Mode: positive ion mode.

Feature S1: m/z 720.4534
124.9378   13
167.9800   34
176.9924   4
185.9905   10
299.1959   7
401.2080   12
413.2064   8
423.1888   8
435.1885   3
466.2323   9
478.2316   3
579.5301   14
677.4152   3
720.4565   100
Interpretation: No annotation. Eluted at 463 s.

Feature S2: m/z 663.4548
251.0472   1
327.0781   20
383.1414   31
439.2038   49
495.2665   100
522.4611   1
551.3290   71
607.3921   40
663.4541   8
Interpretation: Putatively Tris(2,4-di-tert-butylphenyl)phosphate (C42H63O4P, [M+H]+): O(c1ccc(C(C)(C)C)cc1C(C)(C)C)P(=O)(Oc1ccc(C(C)(C)C)cc1C(C)(C)C)Oc1ccc(C(C)(C)C)cc1C(C)(C)C. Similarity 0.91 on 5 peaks. Eluted at 459 s.
Fragment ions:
- 663.4541 = precursor
- 607.3921 = C38H56O4P+ (C4H8 lost)
- 551.3290 = C34H48O4P+ (C8H16 lost)
- 495.2665 = C30H40O4P+ (C12H24 lost)
- 439.2038 = C26H32O4P+
- 383.1414 = C22H24O4P+

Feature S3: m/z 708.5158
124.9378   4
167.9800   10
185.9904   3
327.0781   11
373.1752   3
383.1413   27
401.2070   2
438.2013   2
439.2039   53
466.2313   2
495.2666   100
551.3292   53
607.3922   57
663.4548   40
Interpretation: Unknown. Eluted at 461 s.

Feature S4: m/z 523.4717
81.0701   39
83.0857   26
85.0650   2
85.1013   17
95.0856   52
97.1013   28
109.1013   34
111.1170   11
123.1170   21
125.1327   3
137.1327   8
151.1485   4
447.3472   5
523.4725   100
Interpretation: Best ion formula, uncertain: C33H63O4+. Estimated probability 0.66. Eluted at 461 s.
Fragment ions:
- 523.4725 = precursor
- 151.1485 = C11H19+
- 137.1327 = C10H17+
- 125.1327 = C9H17+
- 123.1170 = C9H15+
- 111.1170 = C8H15+
- 109.1013 = C8H13+
- 97.1013 = C7H13+
- 95.0856 = C7H11+
- 85.1013 = C6H13+
- 83.0857 = C6H11+
- 81.0701 = C6H9+

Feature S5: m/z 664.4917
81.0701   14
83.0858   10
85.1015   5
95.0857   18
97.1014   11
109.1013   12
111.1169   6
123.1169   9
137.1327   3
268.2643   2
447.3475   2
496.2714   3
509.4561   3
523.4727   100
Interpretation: PE 30:0, C35H70NO8P, [M+H]+; phosphatidylethanolamine by its class-specific fragments. Eluted at 463 s.
Fragment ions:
- 523.4727 = C33H63O4+ (C2H8NO4P lost)
- 123.1169 = C9H15+
- 111.1169 = C8H15+
- 109.1013 = C8H13+
- 97.1014 = C7H13+
- 95.0857 = C7H11+
- 85.1015 = C6H13+
- 83.0858 = C6H11+
- 81.0701 = C6H9+

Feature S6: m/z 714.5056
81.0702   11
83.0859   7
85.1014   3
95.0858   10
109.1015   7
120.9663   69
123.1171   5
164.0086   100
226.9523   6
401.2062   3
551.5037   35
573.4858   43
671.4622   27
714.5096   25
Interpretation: Likely formula C37H74NO8P ([M+Na]+, ion C37H74NNaO8P+). Likely class: Glycerophospholipids. Estimated probability 0.97. Eluted at 463 s.
Fragment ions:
- 714.5096 = precursor
- 671.4622 = C35H69NaO8P+ (C2H5N lost)
- 573.4858 = C35H66NaO4+ (C2H8NO4P lost)
- 164.0086 = C2H8NNaO4P+
- 123.1171 = C9H15+
- 109.1015 = C8H13+
- 95.0858 = C7H11+
- 83.0859 = C6H11+
- 81.0702 = C6H9+

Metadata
Organism or sample type: Bacillus subtilis
Mass spectrometer: Q Exactive
Study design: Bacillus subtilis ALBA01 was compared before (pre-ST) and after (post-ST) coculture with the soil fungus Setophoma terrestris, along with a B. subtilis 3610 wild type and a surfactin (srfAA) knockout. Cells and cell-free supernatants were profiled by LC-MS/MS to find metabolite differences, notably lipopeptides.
This injection: medium: LB
Study: Bacilus subtilis fungus interaction II
Repository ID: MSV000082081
